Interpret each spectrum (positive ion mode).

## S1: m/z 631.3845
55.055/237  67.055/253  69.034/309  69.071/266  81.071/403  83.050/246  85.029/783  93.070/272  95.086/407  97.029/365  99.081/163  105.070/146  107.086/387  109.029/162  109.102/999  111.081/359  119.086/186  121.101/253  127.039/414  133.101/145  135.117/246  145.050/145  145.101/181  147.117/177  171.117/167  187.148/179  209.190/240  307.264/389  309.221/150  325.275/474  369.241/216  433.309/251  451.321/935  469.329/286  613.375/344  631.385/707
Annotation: Composition C36H55O9+; not identified further. Energy setting: 27.5.
Peak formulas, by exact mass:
  55.055 C4H7+
  67.055 C5H7+
  69.034 C4H5O+
  69.071 C5H9+
  81.071 C6H9+
  83.050 C5H7O+
  85.029 C4H5O2+
  93.070 C7H9+
  95.086 C7H11+
  97.029 C5H5O2+
  99.081 C6H11O+
  105.070 C8H9+
  107.086 C8H11+
  109.029 C6H5O2+
  109.102 C8H13+
  111.081 C7H11O+
  119.086 C9H11+
  121.101 C9H13+
  127.039 C6H7O3+
  133.101 C10H13+
  135.117 C10H15+
  145.050 C6H9O4+
  145.101 C11H13+
  147.117 C11H15+
  171.117 C13H15+
  187.148 C14H19+
  209.190 C14H25O+
  307.264 C20H35O2+
  309.221 C22H29O+
  325.275 C20H37O3+
  451.321 C30H43O3+
  613.375 C36H53O8+ (H2O lost)
  631.385 C36H55O9+ precursor

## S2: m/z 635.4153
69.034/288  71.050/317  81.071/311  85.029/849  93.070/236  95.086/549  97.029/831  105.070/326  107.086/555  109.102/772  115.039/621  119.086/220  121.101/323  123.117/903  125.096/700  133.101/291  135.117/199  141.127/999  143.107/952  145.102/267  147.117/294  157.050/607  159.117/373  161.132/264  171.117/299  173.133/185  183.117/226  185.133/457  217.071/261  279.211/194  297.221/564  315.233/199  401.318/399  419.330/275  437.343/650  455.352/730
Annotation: Composition C36H59O9+; not identified further. Energy setting: 27.5.
Peak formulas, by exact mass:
  69.034 C4H5O+
  71.050 C4H7O+
  81.071 C6H9+
  85.029 C4H5O2+
  93.070 C7H9+
  95.086 C7H11+
  97.029 C5H5O2+
  105.070 C8H9+
  107.086 C8H11+
  109.102 C8H13+
  115.039 C5H7O3+
  119.086 C9H11+
  121.101 C9H13+
  123.117 C9H15+
  125.096 C8H13O+
  133.101 C10H13+
  135.117 C10H15+
  141.127 C9H17O+
  143.107 C8H15O2+
  145.102 C11H13+
  147.117 C11H15+
  157.050 C7H9O4+
  159.117 C12H15+
  161.132 C12H17+
  171.117 C13H15+
  173.133 C13H17+
  183.117 C14H15+
  185.133 C14H17+
  217.071 C9H13O6+
  279.211 C21H27+
  297.221 C21H29O+
  315.233 C21H31O2+
  437.343 C30H45O2+
  455.352 C30H47O3+

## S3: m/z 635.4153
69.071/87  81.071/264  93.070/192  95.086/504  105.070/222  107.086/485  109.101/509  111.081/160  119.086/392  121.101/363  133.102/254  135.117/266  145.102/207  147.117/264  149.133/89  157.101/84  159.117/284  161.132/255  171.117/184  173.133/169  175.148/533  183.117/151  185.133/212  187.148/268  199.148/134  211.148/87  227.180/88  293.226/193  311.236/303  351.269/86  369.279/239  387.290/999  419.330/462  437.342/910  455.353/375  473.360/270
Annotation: Composition C36H59O9+; not identified further. Energy setting: 27.5.
Peak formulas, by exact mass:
  69.071 C5H9+
  81.071 C6H9+
  93.070 C7H9+
  95.086 C7H11+
  105.070 C8H9+
  107.086 C8H11+
  109.101 C8H13+
  111.081 C7H11O+
  119.086 C9H11+
  121.101 C9H13+
  133.102 C10H13+
  135.117 C10H15+
  145.102 C11H13+
  147.117 C11H15+
  149.133 C11H17+
  157.101 C12H13+
  159.117 C12H15+
  161.132 C12H17+
  171.117 C13H15+
  173.133 C13H17+
  175.148 C13H19+
  183.117 C14H15+
  185.133 C14H17+
  187.148 C14H19+
  199.148 C15H19+
  211.148 C16H19+
  227.180 C17H23+
  351.269 C25H35O+
  369.279 C25H37O2+
  387.290 C25H39O3+
  437.342 C30H45O2+
  455.353 C30H47O3+

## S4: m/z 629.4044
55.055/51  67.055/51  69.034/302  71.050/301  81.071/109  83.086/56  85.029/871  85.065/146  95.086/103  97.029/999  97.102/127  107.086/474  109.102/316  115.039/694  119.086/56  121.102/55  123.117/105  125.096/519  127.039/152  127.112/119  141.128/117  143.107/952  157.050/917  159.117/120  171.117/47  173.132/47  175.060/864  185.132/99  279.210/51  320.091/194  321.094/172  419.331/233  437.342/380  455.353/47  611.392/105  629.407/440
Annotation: Composition C37H57O8+; not identified further. Class: Steroids and steroid derivatives. Energy setting: 27.5.
Peak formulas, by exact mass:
  55.055 C4H7+
  67.055 C5H7+
  69.034 C4H5O+
  71.050 C4H7O+
  81.071 C6H9+
  83.086 C6H11+
  85.029 C4H5O2+
  85.065 C5H9O+
  95.086 C7H11+
  97.029 C5H5O2+
  97.102 C7H13+
  107.086 C8H11+
  109.102 C8H13+
  115.039 C5H7O3+
  119.086 C9H11+
  121.102 C9H13+
  123.117 C9H15+
  125.096 C8H13O+
  127.039 C6H7O3+
  127.112 C8H15O+
  141.128 C9H17O+
  143.107 C8H15O2+
  157.050 C7H9O4+
  159.117 C12H15+
  171.117 C13H15+
  173.132 C13H17+
  175.060 C7H11O5+
  185.132 C14H17+
  279.210 C21H27+
  419.331 C30H43O+
  437.342 C30H45O2+
  455.353 C30H47O3+
  629.407 C37H57O8+ precursor
Candidates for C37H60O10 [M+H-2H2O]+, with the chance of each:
  26% CC(=O)OC1C(OC2CCC34CC35CCC3(C)C(C6(C)CCC(C(C)(C)O)O6)C(O)CC3(C)C5CC(O)C4C2(C)C)OCC(O)C1O
  74% something else

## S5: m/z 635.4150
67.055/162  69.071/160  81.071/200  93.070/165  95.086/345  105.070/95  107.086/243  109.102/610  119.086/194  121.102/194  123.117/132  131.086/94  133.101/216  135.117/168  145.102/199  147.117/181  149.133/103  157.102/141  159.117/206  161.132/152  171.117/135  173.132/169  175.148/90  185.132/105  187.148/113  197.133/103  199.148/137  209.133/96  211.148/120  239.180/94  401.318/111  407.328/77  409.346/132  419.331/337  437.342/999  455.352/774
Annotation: Composition C36H59O9+; not identified further. Energy setting: 27.5.
Peak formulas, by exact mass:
  67.055 C5H7+
  69.071 C5H9+
  81.071 C6H9+
  93.070 C7H9+
  95.086 C7H11+
  105.070 C8H9+
  107.086 C8H11+
  109.102 C8H13+
  119.086 C9H11+
  121.102 C9H13+
  123.117 C9H15+
  131.086 C10H11+
  133.101 C10H13+
  135.117 C10H15+
  145.102 C11H13+
  147.117 C11H15+
  149.133 C11H17+
  157.102 C12H13+
  159.117 C12H15+
  161.132 C12H17+
  171.117 C13H15+
  173.132 C13H17+
  175.148 C13H19+
  185.132 C14H17+
  187.148 C14H19+
  197.133 C15H17+
  199.148 C15H19+
  209.133 C16H17+
  211.148 C16H19+
  239.180 C18H23+
  409.346 C29H45O+
  437.342 C30H45O2+
  455.352 C30H47O3+

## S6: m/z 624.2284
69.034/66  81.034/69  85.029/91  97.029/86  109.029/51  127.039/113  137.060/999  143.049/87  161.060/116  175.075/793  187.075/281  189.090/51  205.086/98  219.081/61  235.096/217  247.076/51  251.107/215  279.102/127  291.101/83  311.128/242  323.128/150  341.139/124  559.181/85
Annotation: C29H38NO14+; most likely C29H34O14 as [M+NH4]+. No structure assigned. Class: Lignan glycosides. Energy setting: 27.5.
Peak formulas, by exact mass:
  69.034 C4H5O+
  81.034 C5H5O+
  85.029 C4H5O2+
  97.029 C5H5O2+
  109.029 C6H5O2+
  127.039 C6H7O3+
  137.060 C8H9O2+
  143.049 C10H7O+
  161.060 C10H9O2+
  175.075 C11H11O2+
  187.075 C12H11O2+
  205.086 C12H13O3+
  219.081 C16H11O+
  235.096 C13H15O4+
  247.076 C17H11O2+
  251.107 C17H15O2+
  279.102 C18H15O3+
  311.128 C19H19O4+
  323.128 C20H19O4+
  341.139 C20H21O5+
  559.181 C28H31O12+ (CH7NO2 lost)
Candidates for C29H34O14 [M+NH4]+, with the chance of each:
  15% COc1cc(C2OCC3C(c4ccc(OC5OC(COC(=O)CC(=O)O)C(O)C(O)C5O)c(OC)c4)OCC23)ccc1O (in silico)
  85% something else

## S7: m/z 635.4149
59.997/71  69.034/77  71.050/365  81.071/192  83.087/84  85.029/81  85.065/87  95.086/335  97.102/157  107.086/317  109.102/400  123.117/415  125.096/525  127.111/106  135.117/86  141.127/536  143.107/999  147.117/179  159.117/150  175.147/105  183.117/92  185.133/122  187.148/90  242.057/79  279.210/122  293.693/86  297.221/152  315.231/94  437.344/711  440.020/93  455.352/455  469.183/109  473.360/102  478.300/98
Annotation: Composition C36H59O9+; not identified further. Energy setting: 27.5.
Peak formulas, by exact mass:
  69.034 C4H5O+
  71.050 C4H7O+
  81.071 C6H9+
  83.087 C6H11+
  85.029 C4H5O2+
  85.065 C5H9O+
  95.086 C7H11+
  97.102 C7H13+
  107.086 C8H11+
  109.102 C8H13+
  123.117 C9H15+
  125.096 C8H13O+
  127.111 C8H15O+
  135.117 C10H15+
  141.127 C9H17O+
  143.107 C8H15O2+
  147.117 C11H15+
  159.117 C12H15+
  183.117 C14H15+
  185.133 C14H17+
  187.148 C14H19+
  279.210 C21H27+
  297.221 C21H29O+
  455.352 C30H47O3+

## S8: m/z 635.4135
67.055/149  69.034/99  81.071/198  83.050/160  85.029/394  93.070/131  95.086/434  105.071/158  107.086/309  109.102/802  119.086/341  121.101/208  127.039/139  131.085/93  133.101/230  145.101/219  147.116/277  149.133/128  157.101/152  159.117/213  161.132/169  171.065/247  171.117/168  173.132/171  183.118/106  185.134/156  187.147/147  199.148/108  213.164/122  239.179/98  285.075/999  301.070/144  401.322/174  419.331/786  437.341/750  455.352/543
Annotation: Composition C36H59O9+; not identified further. Energy setting: 27.5.
Peak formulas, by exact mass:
  67.055 C5H7+
  69.034 C4H5O+
  81.071 C6H9+
  83.050 C5H7O+
  85.029 C4H5O2+
  93.070 C7H9+
  95.086 C7H11+
  105.071 C8H9+
  107.086 C8H11+
  109.102 C8H13+
  119.086 C9H11+
  121.101 C9H13+
  127.039 C6H7O3+
  131.085 C10H11+
  133.101 C10H13+
  145.101 C11H13+
  147.116 C11H15+
  149.133 C11H17+
  157.101 C12H13+
  159.117 C12H15+
  161.132 C12H17+
  171.065 C8H11O4+
  171.117 C13H15+
  173.132 C13H17+
  183.118 C14H15+
  185.134 C14H17+
  199.148 C15H19+
  213.164 C16H21+
  239.179 C18H23+
  285.075 C16H13O5+
  437.341 C30H45O2+
  455.352 C30H47O3+

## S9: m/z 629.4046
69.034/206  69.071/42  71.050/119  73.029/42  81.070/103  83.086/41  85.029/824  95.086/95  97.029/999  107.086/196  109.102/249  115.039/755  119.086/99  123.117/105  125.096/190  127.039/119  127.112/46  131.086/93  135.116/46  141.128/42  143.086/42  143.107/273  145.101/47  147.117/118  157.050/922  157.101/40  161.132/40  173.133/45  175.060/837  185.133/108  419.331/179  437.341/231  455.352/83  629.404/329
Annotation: Composition C37H57O8+; not identified further. Class: Steroids and steroid derivatives. Energy setting: 27.5.
Peak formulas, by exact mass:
  69.034 C4H5O+
  69.071 C5H9+
  71.050 C4H7O+
  73.029 C3H5O2+
  81.070 C6H9+
  83.086 C6H11+
  85.029 C4H5O2+
  95.086 C7H11+
  97.029 C5H5O2+
  107.086 C8H11+
  109.102 C8H13+
  115.039 C5H7O3+
  119.086 C9H11+
  123.117 C9H15+
  125.096 C8H13O+
  127.039 C6H7O3+
  127.112 C8H15O+
  131.086 C10H11+
  135.116 C10H15+
  141.128 C9H17O+
  143.086 C11H11+
  143.107 C8H15O2+
  145.101 C11H13+
  147.117 C11H15+
  157.050 C7H9O4+
  157.101 C12H13+
  161.132 C12H17+
  173.133 C13H17+
  175.060 C7H11O5+
  185.133 C14H17+
  419.331 C30H43O+
  437.341 C30H45O2+
  455.352 C30H47O3+
  629.404 C37H57O8+ precursor
Candidates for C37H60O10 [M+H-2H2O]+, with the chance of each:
  26% CC(=O)OC1C(OC2CCC34CC35CCC3(C)C(C6(C)CCC(C(C)(C)O)O6)C(O)CC3(C)C5CC(O)C4C2(C)C)OCC(O)C1O
  74% something else

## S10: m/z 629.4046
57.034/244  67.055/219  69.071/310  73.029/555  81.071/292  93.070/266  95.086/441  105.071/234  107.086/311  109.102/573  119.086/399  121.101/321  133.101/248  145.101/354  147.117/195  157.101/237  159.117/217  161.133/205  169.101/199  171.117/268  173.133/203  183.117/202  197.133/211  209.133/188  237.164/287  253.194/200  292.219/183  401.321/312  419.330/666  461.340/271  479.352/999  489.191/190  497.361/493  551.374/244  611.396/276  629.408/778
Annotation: Composition C37H57O8+; not identified further. Energy setting: 27.5.
Peak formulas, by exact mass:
  57.034 C3H5O+
  67.055 C5H7+
  69.071 C5H9+
  73.029 C3H5O2+
  81.071 C6H9+
  93.070 C7H9+
  95.086 C7H11+
  105.071 C8H9+
  107.086 C8H11+
  109.102 C8H13+
  119.086 C9H11+
  121.101 C9H13+
  133.101 C10H13+
  145.101 C11H13+
  147.117 C11H15+
  157.101 C12H13+
  159.117 C12H15+
  161.133 C12H17+
  169.101 C13H13+
  171.117 C13H15+
  173.133 C13H17+
  183.117 C14H15+
  197.133 C15H17+
  209.133 C16H17+
  237.164 C18H21+
  292.219 C22H28+•
  401.321 C30H41+
  419.330 C30H43O+
  479.352 C32H47O3+
  551.374 C35H51O5+ (C2H6O3 lost)
  611.396 C37H55O7+ (H2O lost)
  629.408 C37H57O8+ precursor

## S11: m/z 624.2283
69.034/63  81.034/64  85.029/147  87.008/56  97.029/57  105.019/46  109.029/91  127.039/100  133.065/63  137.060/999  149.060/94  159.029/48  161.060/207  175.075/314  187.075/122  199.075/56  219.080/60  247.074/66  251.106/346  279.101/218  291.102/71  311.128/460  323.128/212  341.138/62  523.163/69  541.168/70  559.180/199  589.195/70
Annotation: C29H38NO14+; most likely C29H34O14 as [M+NH4]+. No structure assigned. Class: 2-arylbenzofuran flavonoids. Energy setting: 27.5.
Peak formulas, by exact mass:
  69.034 C4H5O+
  81.034 C5H5O+
  85.029 C4H5O2+
  87.008 C3H3O3+
  97.029 C5H5O2+
  105.019 C3H5O4+
  109.029 C6H5O2+
  127.039 C6H7O3+
  133.065 C9H9O+
  137.060 C8H9O2+
  149.060 C9H9O2+
  159.029 C6H7O5+
  161.060 C10H9O2+
  175.075 C11H11O2+
  187.075 C12H11O2+
  199.075 C13H11O2+
  219.080 C16H11O+
  251.106 C17H15O2+
  279.101 C18H15O3+
  291.102 C19H15O3+
  311.128 C19H19O4+
  323.128 C20H19O4+
  341.138 C20H21O5+
  589.195 C29H33O13+ (H2O + NH3 lost)

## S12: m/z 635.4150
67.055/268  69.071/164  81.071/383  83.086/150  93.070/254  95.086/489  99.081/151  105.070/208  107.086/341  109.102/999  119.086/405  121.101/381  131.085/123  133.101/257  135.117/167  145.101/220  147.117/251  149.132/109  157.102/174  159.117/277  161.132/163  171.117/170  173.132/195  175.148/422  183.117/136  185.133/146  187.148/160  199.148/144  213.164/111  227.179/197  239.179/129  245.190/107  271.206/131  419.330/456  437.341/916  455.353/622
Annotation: Composition C36H59O9+; not identified further. Energy setting: 27.5.
Peak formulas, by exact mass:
  67.055 C5H7+
  69.071 C5H9+
  81.071 C6H9+
  83.086 C6H11+
  93.070 C7H9+
  95.086 C7H11+
  99.081 C6H11O+
  105.070 C8H9+
  107.086 C8H11+
  109.102 C8H13+
  119.086 C9H11+
  121.101 C9H13+
  131.085 C10H11+
  133.101 C10H13+
  135.117 C10H15+
  145.101 C11H13+
  147.117 C11H15+
  149.132 C11H17+
  157.102 C12H13+
  159.117 C12H15+
  161.132 C12H17+
  171.117 C13H15+
  173.132 C13H17+
  175.148 C13H19+
  183.117 C14H15+
  185.133 C14H17+
  187.148 C14H19+
  199.148 C15H19+
  213.164 C16H21+
  227.179 C17H23+
  239.179 C18H23+
  245.190 C17H25O+
  271.206 C19H27O+
  437.341 C30H45O2+
  455.353 C30H47O3+

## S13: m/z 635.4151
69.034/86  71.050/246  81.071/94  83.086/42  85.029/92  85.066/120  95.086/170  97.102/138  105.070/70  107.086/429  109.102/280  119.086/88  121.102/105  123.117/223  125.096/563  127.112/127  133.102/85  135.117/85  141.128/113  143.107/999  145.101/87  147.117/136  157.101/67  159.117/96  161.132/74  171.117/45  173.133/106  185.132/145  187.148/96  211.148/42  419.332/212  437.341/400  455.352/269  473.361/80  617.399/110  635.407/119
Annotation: Composition C36H59O9+; not identified further. Energy setting: 27.5.
Peak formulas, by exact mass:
  69.034 C4H5O+
  71.050 C4H7O+
  81.071 C6H9+
  83.086 C6H11+
  85.029 C4H5O2+
  85.066 C5H9O+
  95.086 C7H11+
  97.102 C7H13+
  105.070 C8H9+
  107.086 C8H11+
  109.102 C8H13+
  119.086 C9H11+
  121.102 C9H13+
  123.117 C9H15+
  125.096 C8H13O+
  127.112 C8H15O+
  133.102 C10H13+
  135.117 C10H15+
  141.128 C9H17O+
  143.107 C8H15O2+
  145.101 C11H13+
  147.117 C11H15+
  157.101 C12H13+
  159.117 C12H15+
  161.132 C12H17+
  171.117 C13H15+
  173.133 C13H17+
  185.132 C14H17+
  187.148 C14H19+
  211.148 C16H19+
  437.341 C30H45O2+
  455.352 C30H47O3+

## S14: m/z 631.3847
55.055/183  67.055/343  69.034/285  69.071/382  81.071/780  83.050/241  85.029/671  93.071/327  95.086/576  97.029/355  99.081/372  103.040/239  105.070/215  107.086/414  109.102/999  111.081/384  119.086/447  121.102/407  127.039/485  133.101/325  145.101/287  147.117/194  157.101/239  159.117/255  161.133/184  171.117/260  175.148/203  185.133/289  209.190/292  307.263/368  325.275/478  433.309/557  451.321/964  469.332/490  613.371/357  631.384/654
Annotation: Composition C36H55O9+; not identified further. Energy setting: 27.5.
Peak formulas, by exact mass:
  55.055 C4H7+
  67.055 C5H7+
  69.034 C4H5O+
  69.071 C5H9+
  81.071 C6H9+
  83.050 C5H7O+
  85.029 C4H5O2+
  93.071 C7H9+
  95.086 C7H11+
  97.029 C5H5O2+
  99.081 C6H11O+
  103.040 C4H7O3+
  105.070 C8H9+
  107.086 C8H11+
  109.102 C8H13+
  111.081 C7H11O+
  119.086 C9H11+
  121.102 C9H13+
  127.039 C6H7O3+
  133.101 C10H13+
  145.101 C11H13+
  147.117 C11H15+
  157.101 C12H13+
  159.117 C12H15+
  161.133 C12H17+
  171.117 C13H15+
  175.148 C13H19+
  185.133 C14H17+
  209.190 C14H25O+
  307.263 C20H35O2+
  325.275 C20H37O3+
  451.321 C30H43O3+
  469.332 C30H45O4+
  631.384 C36H55O9+ precursor

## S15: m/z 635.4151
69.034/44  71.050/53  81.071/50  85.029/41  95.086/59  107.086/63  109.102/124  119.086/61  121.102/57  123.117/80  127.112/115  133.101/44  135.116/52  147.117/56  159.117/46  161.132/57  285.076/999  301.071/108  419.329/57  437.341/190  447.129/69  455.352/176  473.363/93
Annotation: Composition C36H59O9+; not identified further. Energy setting: 27.5.
Peak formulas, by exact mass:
  69.034 C4H5O+
  71.050 C4H7O+
  81.071 C6H9+
  85.029 C4H5O2+
  95.086 C7H11+
  107.086 C8H11+
  109.102 C8H13+
  119.086 C9H11+
  121.102 C9H13+
  123.117 C9H15+
  127.112 C8H15O+
  133.101 C10H13+
  135.116 C10H15+
  147.117 C11H15+
  159.117 C12H15+
  161.132 C12H17+
  285.076 C16H13O5+
  301.071 C16H13O6+
  437.341 C30H45O2+
  455.352 C30H47O3+
  473.363 C30H49O4+

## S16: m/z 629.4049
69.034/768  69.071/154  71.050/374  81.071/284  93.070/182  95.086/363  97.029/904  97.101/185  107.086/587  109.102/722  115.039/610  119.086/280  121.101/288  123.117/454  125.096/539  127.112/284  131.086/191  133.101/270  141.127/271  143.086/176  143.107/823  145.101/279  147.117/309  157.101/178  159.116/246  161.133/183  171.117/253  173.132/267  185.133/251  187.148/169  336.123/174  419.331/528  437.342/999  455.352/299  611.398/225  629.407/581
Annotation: Composition C37H57O8+; not identified further. Class: Steroids and steroid derivatives. Energy setting: 27.5.
Peak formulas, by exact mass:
  69.034 C4H5O+
  69.071 C5H9+
  71.050 C4H7O+
  81.071 C6H9+
  93.070 C7H9+
  95.086 C7H11+
  97.029 C5H5O2+
  97.101 C7H13+
  107.086 C8H11+
  109.102 C8H13+
  115.039 C5H7O3+
  119.086 C9H11+
  121.101 C9H13+
  123.117 C9H15+
  125.096 C8H13O+
  127.112 C8H15O+
  131.086 C10H11+
  133.101 C10H13+
  141.127 C9H17O+
  143.086 C11H11+
  143.107 C8H15O2+
  145.101 C11H13+
  147.117 C11H15+
  157.101 C12H13+
  159.116 C12H15+
  161.133 C12H17+
  171.117 C13H15+
  173.132 C13H17+
  185.133 C14H17+
  187.148 C14H19+
  419.331 C30H43O+
  437.342 C30H45O2+
  455.352 C30H47O3+
  629.407 C37H57O8+ precursor
Candidates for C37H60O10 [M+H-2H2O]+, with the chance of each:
  26% CC(=O)OC1C(OC2CCC34CC35CCC3(C)C(C6(C)CCC(C(C)(C)O)O6)C(O)CC3(C)C5CC(O)C4C2(C)C)OCC(O)C1O
  74% something else

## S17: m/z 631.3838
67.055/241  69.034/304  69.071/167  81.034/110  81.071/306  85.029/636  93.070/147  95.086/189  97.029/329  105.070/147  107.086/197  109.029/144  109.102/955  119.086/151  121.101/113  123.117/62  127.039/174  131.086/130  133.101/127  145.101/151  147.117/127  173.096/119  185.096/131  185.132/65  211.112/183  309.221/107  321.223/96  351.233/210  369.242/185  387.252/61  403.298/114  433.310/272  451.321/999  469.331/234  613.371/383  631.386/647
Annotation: Composition C36H55O9+; not identified further. Energy setting: 27.5.
Peak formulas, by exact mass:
  67.055 C5H7+
  69.034 C4H5O+
  69.071 C5H9+
  81.034 C5H5O+
  81.071 C6H9+
  85.029 C4H5O2+
  93.070 C7H9+
  95.086 C7H11+
  97.029 C5H5O2+
  105.070 C8H9+
  107.086 C8H11+
  109.029 C6H5O2+
  109.102 C8H13+
  119.086 C9H11+
  121.101 C9H13+
  123.117 C9H15+
  127.039 C6H7O3+
  131.086 C10H11+
  133.101 C10H13+
  145.101 C11H13+
  147.117 C11H15+
  173.096 C12H13O+
  185.096 C13H13O+
  185.132 C14H17+
  211.112 C15H15O+
  321.223 C23H29O+
  351.233 C24H31O2+
  369.242 C24H33O3+
  433.310 C30H41O2+
  451.321 C30H43O3+
  469.331 C30H45O4+
  631.386 C36H55O9+ precursor

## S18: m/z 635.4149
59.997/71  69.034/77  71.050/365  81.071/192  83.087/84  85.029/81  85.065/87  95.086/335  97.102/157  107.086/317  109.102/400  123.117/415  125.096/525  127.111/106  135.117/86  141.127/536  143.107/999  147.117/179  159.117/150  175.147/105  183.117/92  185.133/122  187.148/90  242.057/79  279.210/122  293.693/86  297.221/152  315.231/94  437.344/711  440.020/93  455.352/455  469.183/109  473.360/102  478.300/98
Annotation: Composition C36H59O9+; not identified further. Energy setting: 27.5.
Peak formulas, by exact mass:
  69.034 C4H5O+
  71.050 C4H7O+
  81.071 C6H9+
  83.087 C6H11+
  85.029 C4H5O2+
  85.065 C5H9O+
  95.086 C7H11+
  97.102 C7H13+
  107.086 C8H11+
  109.102 C8H13+
  123.117 C9H15+
  125.096 C8H13O+
  127.111 C8H15O+
  135.117 C10H15+
  141.127 C9H17O+
  143.107 C8H15O2+
  147.117 C11H15+
  159.117 C12H15+
  183.117 C14H15+
  185.133 C14H17+
  187.148 C14H19+
  279.210 C21H27+
  297.221 C21H29O+
  455.352 C30H47O3+

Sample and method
Species named by the depositors: Astragalus membranaceus
Mass spectrometer: Q Exactive
Project: Reference metabolome of Astragalus membranaceus, several tissues, redundant spectra removed
